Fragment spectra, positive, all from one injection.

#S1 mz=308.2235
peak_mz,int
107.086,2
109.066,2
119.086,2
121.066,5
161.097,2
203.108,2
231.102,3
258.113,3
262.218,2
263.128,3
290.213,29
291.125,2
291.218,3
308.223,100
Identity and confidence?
Ion formula C18H30NO3+; adduct and structure open. (p = 0.99). It comes off at 6.4 min.
Peak assignments: 107.086: C8H11+; 109.066: C7H9O+; 119.086: C9H11+; 121.066: C8H9O+; 161.097: C11H13O+; 262.218: C17H28NO+ loss of CH2O2; 290.213: C18H28NO2+ loss of H2O; 308.223: precursor

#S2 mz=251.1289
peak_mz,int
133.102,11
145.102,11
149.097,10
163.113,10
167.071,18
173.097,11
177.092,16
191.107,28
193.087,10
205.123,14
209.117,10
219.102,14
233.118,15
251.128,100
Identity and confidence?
Ion formula C14H19O4+; adduct and structure open. (p = 1.00). It comes off at 6.4 min.
Peak assignments: 145.102: C11H13+; 149.097: C10H13O+; 163.113: C11H15O+ loss of C3H4O3; 167.071: C9H11O3+ loss of C5H8O; 173.097: C12H13O+ loss of C2H6O3; 177.092: C11H13O2+ loss of C3H6O2; 191.107: C12H15O2+ loss of C2H4O2; 193.087: C11H13O3+ loss of C3H6O; 205.123: C13H17O2+ loss of CH2O2; 209.117: C12H17O3+ loss of C2H2O; 219.102: C13H15O3+ loss of CH4O; 233.118: C14H17O3+ loss of H2O; 251.128: precursor

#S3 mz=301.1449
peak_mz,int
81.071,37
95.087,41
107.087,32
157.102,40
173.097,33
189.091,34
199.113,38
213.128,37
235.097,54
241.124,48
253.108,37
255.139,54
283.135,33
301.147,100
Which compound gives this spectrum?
Ion formula C18H21O4+; adduct and structure open. (p = 1.00). It comes off at 6.4 min.
Peak assignments: 81.071: C6H9+; 95.087: C7H11+; 107.087: C8H11+; 157.102: C12H13+; 173.097: C12H13O+; 189.091: C12H13O2+; 199.113: C14H15O+; 213.128: C15H17O+ loss of C3H4O3; 235.097: C13H15O4+ loss of C5H6; 241.124: C16H17O2+ loss of C2H4O2; 255.139: C17H19O2+ loss of CH2O2; 283.135: C18H19O3+ loss of H2O; 301.147: precursor

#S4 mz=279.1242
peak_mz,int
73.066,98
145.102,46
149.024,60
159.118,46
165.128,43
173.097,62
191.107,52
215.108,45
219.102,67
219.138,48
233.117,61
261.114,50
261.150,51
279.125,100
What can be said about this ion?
Ion C15H19O5+, likely [M+H]+ of C15H18O5; structure open. (p = 0.91). It comes off at 6.5 min.
Peak assignments: 73.066: C4H9O+; 145.102: C11H13+; 149.024: C8H5O3+; 159.118: C12H15+; 165.128: C11H17O+; 173.097: C12H13O+; 191.107: C12H15O2+ loss of C3H4O3; 215.108: C14H15O2+ loss of CH2O2 + H2O; 219.102: C13H15O3+ loss of C2H4O2; 233.117: C14H17O3+ loss of CH2O2; 261.114: C15H17O4+ loss of H2O; 279.125: precursor

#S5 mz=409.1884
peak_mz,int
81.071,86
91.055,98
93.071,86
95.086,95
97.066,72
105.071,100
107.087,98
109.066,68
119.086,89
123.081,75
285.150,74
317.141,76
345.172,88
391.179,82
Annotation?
Ion C21H29O8+, likely [M+H]+ of C21H28O8; structure open. (p = 0.81). It comes off at 6.5 min.
Peak assignments: 81.071: C6H9+; 91.055: C7H7+; 93.071: C7H9+; 95.086: C7H11+; 97.066: C6H9O+; 105.071: C8H9+; 107.087: C8H11+; 109.066: C7H9O+; 119.086: C9H11+; 285.150: C18H21O3+; 317.141: C18H21O5+ loss of C3H8O3; 345.172: C20H25O5+ loss of CH2O2 + H2O; 391.179: C21H27O7+ loss of H2O

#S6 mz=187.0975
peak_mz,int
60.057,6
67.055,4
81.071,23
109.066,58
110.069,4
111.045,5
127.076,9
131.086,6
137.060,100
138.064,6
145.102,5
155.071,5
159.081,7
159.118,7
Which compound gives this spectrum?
Ion C9H15O4+, likely [M+H]+ of C9H14O4; structure open. (p = 0.94). It comes off at 6.5 min.
Peak assignments: 81.071: C6H9+; 109.066: C7H9O+ loss of C2H6O3; 111.045: C6H7O2+ loss of C3H8O2; 127.076: C7H11O2+ loss of C2H4O2; 137.060: C8H9O2+ loss of CH6O2; 155.071: C8H11O3+ loss of CH4O

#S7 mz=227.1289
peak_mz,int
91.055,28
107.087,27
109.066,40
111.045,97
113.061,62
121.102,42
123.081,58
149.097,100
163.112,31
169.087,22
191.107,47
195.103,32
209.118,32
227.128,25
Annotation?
Ion C12H19O4+, likely [M+H]+ of C12H18O4; structure open. (p = 0.95). It comes off at 6.5 min.
Peak assignments: 91.055: C7H7+; 107.087: C8H11+; 109.066: C7H9O+; 111.045: C6H7O2+; 113.061: C6H9O2+; 149.097: C10H13O+ loss of C2H6O3; 163.112: C11H15O+ loss of CH2O2 + H2O; 169.087: C9H13O3+ loss of C3H6O; 191.107: C12H15O2+ loss of 2 H2O; 195.103: C11H15O3+ loss of CH4O; 209.118: C12H17O3+ loss of H2O; 227.128: precursor

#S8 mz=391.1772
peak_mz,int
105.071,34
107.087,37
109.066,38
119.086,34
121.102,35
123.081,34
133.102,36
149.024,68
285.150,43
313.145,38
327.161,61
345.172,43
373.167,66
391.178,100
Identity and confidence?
Ion C21H27O7+, likely [M+H]+ of C21H26O7; structure open. (p = 0.74). It comes off at 6.6 min.
Peak assignments: 105.071: C8H9+; 107.087: C8H11+; 109.066: C7H9O+; 119.086: C9H11+; 149.024: C8H5O3+; 285.150: C18H21O3+; 313.145: C19H21O4+ loss of C2H6O3; 327.161: C20H23O4+ loss of CH2O2 + H2O; 345.172: C20H25O5+ loss of CH2O2; 373.167: C21H25O6+ loss of H2O; 391.178: precursor

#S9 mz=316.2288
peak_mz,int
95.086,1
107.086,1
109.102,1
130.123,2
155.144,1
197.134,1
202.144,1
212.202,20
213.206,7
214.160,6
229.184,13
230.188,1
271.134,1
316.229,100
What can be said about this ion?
Ion formula C20H30NO2+; adduct and structure open. (p = 0.99). It comes off at 6.6 min.
Peak assignments: 95.086: C7H11+; 107.086: C8H11+; 109.102: C8H13+; 130.123: C7H16NO+; 155.144: C10H19O+; 197.134: C15H17+; 212.202: C13H26NO+; 214.160: C15H20N+; 229.184: C16H23N+•; 316.229: precursor

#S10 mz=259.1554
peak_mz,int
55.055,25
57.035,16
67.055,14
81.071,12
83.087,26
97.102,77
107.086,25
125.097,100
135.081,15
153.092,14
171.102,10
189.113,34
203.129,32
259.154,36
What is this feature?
Ion formula C13H23O5+; adduct and structure open. (p = 1.00). It comes off at 6.6 min.
Peak assignments: 55.055: C4H7+; 57.035: C3H5O+; 67.055: C5H7+; 81.071: C6H9+; 83.087: C6H11+; 97.102: C7H13+; 107.086: C8H11+; 125.097: C8H13O+; 153.092: C9H13O2+; 171.102: C9H15O3+ loss of C4H8O2; 189.113: C9H17O4+ loss of C4H6O; 203.129: C10H19O4+ loss of C3H4O; 259.154: precursor

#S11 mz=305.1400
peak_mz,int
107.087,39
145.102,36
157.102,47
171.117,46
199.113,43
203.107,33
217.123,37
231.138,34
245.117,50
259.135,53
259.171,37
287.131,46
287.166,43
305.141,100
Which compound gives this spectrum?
Ion formula C17H21O5+; adduct and structure open. (p = 1.00). It comes off at 6.6 min.
Peak assignments: 107.087: C8H11+; 145.102: C11H13+; 157.102: C12H13+; 171.117: C13H15+; 199.113: C14H15O+; 203.107: C13H15O2+; 217.123: C14H17O2+ loss of C3H4O3; 231.138: C15H19O2+ loss of C2H2O3; 245.117: C15H17O3+ loss of C2H4O2; 259.135: C16H19O3+ loss of CH2O2; 287.131: C17H19O4+ loss of H2O; 305.141: precursor

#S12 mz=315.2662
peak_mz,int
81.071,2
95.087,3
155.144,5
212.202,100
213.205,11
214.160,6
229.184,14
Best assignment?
Level 3: related to the [M]+ ion of Lauramidopropyl betaine, CCCCCCCCCCCC(=O)NCCC[N+](C)(C)CC(=O)O, with -C2H4 (-28.0313 Da). Ion formula C17H35N2O3+. The link is tentative. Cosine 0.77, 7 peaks. It comes off at 6.6 min.
Peak assignments: 81.071: C6H9+; 95.087: C7H11+; 212.202: C13H26NO+

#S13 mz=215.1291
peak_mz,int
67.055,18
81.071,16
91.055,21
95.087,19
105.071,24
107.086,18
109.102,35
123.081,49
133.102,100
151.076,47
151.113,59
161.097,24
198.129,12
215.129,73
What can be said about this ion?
Ion C11H19O4+, likely [M+H]+ of C11H18O4; structure open. (p = 0.85). It comes off at 6.6 min.
Peak assignments: 67.055: C5H7+; 81.071: C6H9+; 91.055: C7H7+; 95.087: C7H11+; 105.071: C8H9+; 107.086: C8H11+; 109.102: C8H13+; 151.076: C9H11O2+ loss of C2H8O2; 151.113: C10H15O+ loss of CH2O2 + H2O; 161.097: C11H13O+ loss of 3 H2O; 215.129: precursor

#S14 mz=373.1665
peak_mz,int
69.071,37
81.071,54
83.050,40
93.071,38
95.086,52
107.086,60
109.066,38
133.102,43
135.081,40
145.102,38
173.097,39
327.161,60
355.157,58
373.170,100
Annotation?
Ion formula C21H25O6+; adduct and structure open. (p = 1.00). It comes off at 6.6 min.
Peak assignments: 69.071: C5H9+; 81.071: C6H9+; 83.050: C5H7O+; 93.071: C7H9+; 95.086: C7H11+; 107.086: C8H11+; 109.066: C7H9O+; 145.102: C11H13+; 173.097: C12H13O+; 327.161: C20H23O4+ loss of CH2O2; 355.157: C21H23O5+ loss of H2O; 373.170: precursor

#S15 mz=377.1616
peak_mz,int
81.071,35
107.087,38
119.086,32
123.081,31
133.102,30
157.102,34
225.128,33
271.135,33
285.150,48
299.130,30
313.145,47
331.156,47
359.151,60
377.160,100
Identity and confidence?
Ion formula C20H25O7+; adduct and structure open. (p = 1.00). It comes off at 6.7 min.
Peak assignments: 81.071: C6H9+; 107.087: C8H11+; 119.086: C9H11+; 157.102: C12H13+; 225.128: C16H17O+; 271.135: C17H19O3+; 285.150: C18H21O3+ loss of C2H4O4; 299.130: C18H19O4+ loss of C2H6O3; 313.145: C19H21O4+ loss of CH2O2 + H2O; 331.156: C19H23O5+ loss of CH2O2; 359.151: C20H23O6+ loss of H2O; 377.160: precursor

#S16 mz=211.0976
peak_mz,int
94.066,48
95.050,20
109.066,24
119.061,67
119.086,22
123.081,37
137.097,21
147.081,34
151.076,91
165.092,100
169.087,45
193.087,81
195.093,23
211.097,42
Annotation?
Ion formula C11H15O4+; adduct and structure open. (p = 1.00). It comes off at 6.7 min.
Peak assignments: 95.050: C6H7O+; 109.066: C7H9O+; 119.086: C9H11+ loss of C2H4O4; 137.097: C9H13O+ loss of C2H2O3; 147.081: C10H11O+ loss of CH2O2 + H2O; 151.076: C9H11O2+ loss of C2H4O2; 165.092: C10H13O2+ loss of CH2O2; 169.087: C9H13O3+ loss of C2H2O; 193.087: C11H13O3+ loss of H2O; 211.097: precursor

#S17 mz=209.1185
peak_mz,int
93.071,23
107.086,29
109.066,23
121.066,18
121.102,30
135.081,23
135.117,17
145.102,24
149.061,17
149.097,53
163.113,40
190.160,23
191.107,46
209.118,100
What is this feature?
Ion formula C12H17O3+; adduct and structure open. (p = 1.00). It comes off at 6.7 min.
Peak assignments: 93.071: C7H9+; 107.086: C8H11+; 109.066: C7H9O+; 121.066: C8H9O+ loss of C4H8O2; 135.117: C10H15+ loss of C2H2O3; 145.102: C11H13+ loss of CH2O2 + H2O; 149.061: C9H9O2+ loss of C3H8O; 149.097: C10H13O+ loss of C2H4O2; 163.113: C11H15O+ loss of CH2O2; 191.107: C12H15O2+ loss of H2O; 209.118: precursor

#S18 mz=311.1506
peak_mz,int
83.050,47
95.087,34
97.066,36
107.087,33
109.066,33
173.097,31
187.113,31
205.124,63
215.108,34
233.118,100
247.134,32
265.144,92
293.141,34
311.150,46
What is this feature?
Ion C16H23O6+, likely [M+H]+ of C16H22O6; structure open. (p = 0.95). It comes off at 6.8 min.
Peak assignments: 83.050: C5H7O+; 95.087: C7H11+; 97.066: C6H9O+; 107.087: C8H11+; 109.066: C7H9O+; 173.097: C12H13O+; 187.113: C13H15O+; 205.124: C13H17O2+; 215.108: C14H15O2+ loss of C2H8O4; 233.118: C14H17O3+ loss of C2H6O3; 247.134: C15H19O3+ loss of CH2O2 + H2O; 265.144: C15H21O4+ loss of CH2O2; 293.141: C16H21O5+ loss of H2O; 311.150: precursor

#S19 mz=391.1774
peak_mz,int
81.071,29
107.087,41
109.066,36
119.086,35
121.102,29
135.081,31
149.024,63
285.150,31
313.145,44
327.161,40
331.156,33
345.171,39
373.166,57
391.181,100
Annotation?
No confident match or formula. It comes off at 6.8 min.

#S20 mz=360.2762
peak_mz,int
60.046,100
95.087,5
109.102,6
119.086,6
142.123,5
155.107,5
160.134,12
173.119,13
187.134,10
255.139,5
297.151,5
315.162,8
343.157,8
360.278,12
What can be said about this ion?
Ion C19H38NO5+, likely [M+H]+ of C19H37NO5; structure open. (p = 0.93). It comes off at 6.8 min.
Peak assignments: 60.046: C2H6NO+; 95.087: C7H11+; 109.102: C8H13+; 119.086: C9H11+; 142.123: C8H16NO+; 155.107: C9H15O2+; 160.134: C8H18NO2+; 173.119: C9H17O3+; 187.134: C10H19O3+; 360.278: precursor

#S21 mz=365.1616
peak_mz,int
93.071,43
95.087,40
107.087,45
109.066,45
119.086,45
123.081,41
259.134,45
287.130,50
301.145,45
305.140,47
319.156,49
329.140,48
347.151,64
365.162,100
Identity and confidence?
Ion C19H25O7+, likely [M+H]+ of C19H24O7; structure open. (p = 0.92). It comes off at 6.8 min.
Peak assignments: 93.071: C7H9+; 95.087: C7H11+; 107.087: C8H11+; 109.066: C7H9O+; 119.086: C9H11+; 259.134: C16H19O3+; 287.130: C17H19O4+ loss of C2H6O3; 301.145: C18H21O4+ loss of CH2O2 + H2O; 305.140: C17H21O5+ loss of C2H4O2; 319.156: C18H23O5+ loss of CH2O2; 329.140: C19H21O5+ loss of 2 H2O; 347.151: C19H23O6+ loss of H2O; 365.162: precursor

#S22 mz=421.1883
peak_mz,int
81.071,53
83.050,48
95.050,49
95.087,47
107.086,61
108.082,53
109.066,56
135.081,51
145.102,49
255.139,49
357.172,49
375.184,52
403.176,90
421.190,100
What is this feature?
Ion C22H29O8+, likely [M+H]+ of C22H28O8; structure open. (p = 0.91). It comes off at 6.8 min.
Peak assignments: 81.071: C6H9+; 83.050: C5H7O+; 95.050: C6H7O+; 95.087: C7H11+; 107.086: C8H11+; 109.066: C7H9O+; 145.102: C11H13+; 255.139: C17H19O2+; 357.172: C21H25O5+ loss of CH2O2 + H2O; 375.184: C21H27O6+ loss of CH2O2; 403.176: C22H27O7+ loss of H2O; 421.190: precursor

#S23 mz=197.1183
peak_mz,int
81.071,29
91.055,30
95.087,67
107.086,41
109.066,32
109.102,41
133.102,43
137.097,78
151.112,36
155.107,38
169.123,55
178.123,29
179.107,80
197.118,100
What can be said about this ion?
Ion formula C11H17O3+; adduct and structure open. (p = 1.00). It comes off at 6.8 min.
Peak assignments: 81.071: C6H9+; 91.055: C7H7+; 95.087: C7H11+; 107.086: C8H11+ loss of C3H6O3; 109.066: C7H9O+ loss of C4H8O2; 109.102: C8H13+ loss of C3H4O3; 137.097: C9H13O+ loss of C2H4O2; 151.112: C10H15O+ loss of CH2O2; 155.107: C9H15O2+ loss of C2H2O; 169.123: C10H17O2+ loss of CO; 179.107: C11H15O2+ loss of H2O; 197.118: precursor

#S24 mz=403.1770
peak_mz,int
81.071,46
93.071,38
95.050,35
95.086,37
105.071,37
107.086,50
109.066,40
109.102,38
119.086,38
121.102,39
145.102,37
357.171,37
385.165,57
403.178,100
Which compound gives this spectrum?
Ion formula C22H27O7+; adduct and structure open. (p = 1.00) Possibly an in-source product of S22. It comes off at 6.8 min.
Peak assignments: 81.071: C6H9+; 93.071: C7H9+; 95.050: C6H7O+; 95.086: C7H11+; 105.071: C8H9+; 107.086: C8H11+; 109.066: C7H9O+; 109.102: C8H13+; 119.086: C9H11+; 145.102: C11H13+; 357.171: C21H25O5+ loss of CH2O2; 385.165: C22H25O6+ loss of H2O; 403.178: precursor

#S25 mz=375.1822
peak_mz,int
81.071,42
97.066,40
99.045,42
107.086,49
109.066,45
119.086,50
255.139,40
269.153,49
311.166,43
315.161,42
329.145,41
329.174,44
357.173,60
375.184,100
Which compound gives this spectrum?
Ion formula C21H27O6+; adduct and structure open. (p = 0.99) May be an in-source fragment of S22. It comes off at 6.8 min.
Peak assignments: 81.071: C6H9+; 97.066: C6H9O+; 99.045: C5H7O2+; 107.086: C8H11+; 109.066: C7H9O+; 119.086: C9H11+; 255.139: C17H19O2+; 311.166: C20H23O3+ loss of CH2O2 + H2O; 315.161: C19H23O4+ loss of C2H4O2; 357.173: C21H25O5+ loss of H2O; 375.184: precursor

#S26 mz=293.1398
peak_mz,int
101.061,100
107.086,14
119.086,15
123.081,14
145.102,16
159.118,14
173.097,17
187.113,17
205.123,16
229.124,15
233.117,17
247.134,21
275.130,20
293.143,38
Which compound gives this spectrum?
Ion formula C16H21O5+; adduct and structure open. (p = 0.99). It comes off at 6.8 min.
Peak assignments: 101.061: C5H9O2+; 107.086: C8H11+; 119.086: C9H11+; 145.102: C11H13+; 159.118: C12H15+; 173.097: C12H13O+; 187.113: C13H15O+; 205.123: C13H17O2+ loss of C3H4O3; 229.124: C15H17O2+ loss of CH2O2 + H2O; 247.134: C15H19O3+ loss of CH2O2; 275.130: C16H19O4+ loss of H2O; 293.143: precursor

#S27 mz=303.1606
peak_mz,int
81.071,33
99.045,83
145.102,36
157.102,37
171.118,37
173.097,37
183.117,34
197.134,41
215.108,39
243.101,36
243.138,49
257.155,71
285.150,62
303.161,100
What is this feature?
Ion formula C18H23O4+; adduct and structure open. (p = 1.00). It comes off at 6.8 min.
Peak assignments: 81.071: C6H9+; 99.045: C5H7O2+; 145.102: C11H13+; 157.102: C12H13+; 171.118: C13H15+; 173.097: C12H13O+; 183.117: C14H15+; 197.134: C15H17+; 215.108: C14H15O2+ loss of C4H8O2; 243.138: C16H19O2+ loss of C2H4O2; 257.155: C17H21O2+ loss of CH2O2; 285.150: C18H21O3+ loss of H2O; 303.161: precursor

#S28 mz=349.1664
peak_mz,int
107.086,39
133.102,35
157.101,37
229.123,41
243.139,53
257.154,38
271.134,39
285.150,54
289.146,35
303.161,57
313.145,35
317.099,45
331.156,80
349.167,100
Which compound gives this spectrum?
Ion formula C19H25O6+; adduct and structure open. (p = 1.00). It comes off at 6.8 min.
Peak assignments: 107.086: C8H11+; 157.101: C12H13+; 229.123: C15H17O2+; 243.139: C16H19O2+; 257.154: C17H21O2+ loss of C2H4O4; 271.134: C17H19O3+ loss of C2H6O3; 285.150: C18H21O3+ loss of CH2O2 + H2O; 289.146: C17H21O4+ loss of C2H4O2; 303.161: C18H23O4+ loss of CH2O2; 313.145: C19H21O4+ loss of 2 H2O; 331.156: C19H23O5+ loss of H2O; 349.167: precursor

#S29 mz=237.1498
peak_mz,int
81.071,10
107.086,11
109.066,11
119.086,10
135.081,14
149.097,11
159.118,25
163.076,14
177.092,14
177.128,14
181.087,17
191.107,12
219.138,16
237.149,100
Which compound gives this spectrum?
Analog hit: Walleminone | C=C1CC(O)C(O)C(C)C(=O)CC2C1CC2(C)C | [M+H-H2O]+ | delta +1.9793 | +O -CH2. Ion formula C14H21O3+. Treat the relationship as a lead only. It comes off at 6.8 min.
Peak assignments: 81.071: C6H9+; 107.086: C8H11+; 109.066: C7H9O+; 119.086: C9H11+; 149.097: C10H13O+ loss of C4H8O2; 159.118: C12H15+ loss of C2H6O3; 163.076: C10H11O2+ loss of C4H10O; 177.092: C11H13O2+ loss of C3H8O; 177.128: C12H17O+ loss of C2H4O2; 181.087: C10H13O3+ loss of C4H8; 219.138: C14H19O2+ loss of H2O; 237.149: precursor

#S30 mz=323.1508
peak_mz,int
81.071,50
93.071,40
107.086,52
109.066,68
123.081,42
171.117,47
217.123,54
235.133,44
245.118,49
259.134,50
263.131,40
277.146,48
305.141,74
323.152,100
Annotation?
Ion C17H23O6+, likely [M+H]+ of C17H22O6; structure open. (p = 0.83). It comes off at 6.8 min.
Peak assignments: 81.071: C6H9+; 93.071: C7H9+; 107.086: C8H11+; 109.066: C7H9O+; 171.117: C13H15+; 217.123: C14H17O2+; 245.118: C15H17O3+ loss of C2H6O3; 259.134: C16H19O3+ loss of CH2O2 + H2O; 263.131: C15H19O4+ loss of C2H4O2; 277.146: C16H21O4+ loss of CH2O2; 305.141: C17H21O5+ loss of H2O; 323.152: precursor

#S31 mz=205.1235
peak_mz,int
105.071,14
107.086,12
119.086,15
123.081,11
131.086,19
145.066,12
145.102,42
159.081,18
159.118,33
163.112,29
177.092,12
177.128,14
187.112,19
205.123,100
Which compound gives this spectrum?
Ion formula C13H17O2+; adduct and structure open. (p = 1.00). It comes off at 6.9 min.
Peak assignments: 105.071: C8H9+; 107.086: C8H11+ loss of C5H6O2; 119.086: C9H11+ loss of C4H6O2; 131.086: C10H11+ loss of C3H6O2; 145.066: C10H9O+ loss of C3H8O; 145.102: C11H13+ loss of C2H4O2; 159.081: C11H11O+ loss of C2H6O; 159.118: C12H15+ loss of CH2O2; 163.112: C11H15O+ loss of C2H2O; 177.092: C11H13O2+ loss of C2H4; 177.128: C12H17O+ loss of CO; 187.112: C13H15O+ loss of H2O; 205.123: precursor

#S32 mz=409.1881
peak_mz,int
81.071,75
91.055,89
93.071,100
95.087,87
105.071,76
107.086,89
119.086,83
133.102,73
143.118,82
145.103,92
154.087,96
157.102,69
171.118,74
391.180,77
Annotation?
Ion C21H29O8+, likely [M+H]+ of C21H28O8; structure open. (p = 0.95). It comes off at 6.9 min.
Peak assignments: 81.071: C6H9+; 91.055: C7H7+; 93.071: C7H9+; 95.087: C7H11+; 105.071: C8H9+; 107.086: C8H11+; 119.086: C9H11+; 145.103: C11H13+; 157.102: C12H13+; 171.118: C13H15+

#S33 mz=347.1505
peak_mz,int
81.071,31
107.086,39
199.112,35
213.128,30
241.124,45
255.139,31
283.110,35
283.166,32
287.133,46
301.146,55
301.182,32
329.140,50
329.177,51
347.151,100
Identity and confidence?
Ion formula C19H23O6+; adduct and structure open. (p = 1.00). It comes off at 6.9 min.
Peak assignments: 81.071: C6H9+; 107.086: C8H11+; 199.112: C14H15O+; 213.128: C15H17O+; 241.124: C16H17O2+; 255.139: C17H19O2+ loss of C2H4O4; 301.146: C18H21O4+ loss of CH2O2; 329.140: C19H21O5+ loss of H2O; 347.151: precursor

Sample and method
Source given for the study: environmental samples
Method: laboratory 12
Material: algae extract 45% in marine DOM
Extract: PPL solid-phase extraction
Dataset: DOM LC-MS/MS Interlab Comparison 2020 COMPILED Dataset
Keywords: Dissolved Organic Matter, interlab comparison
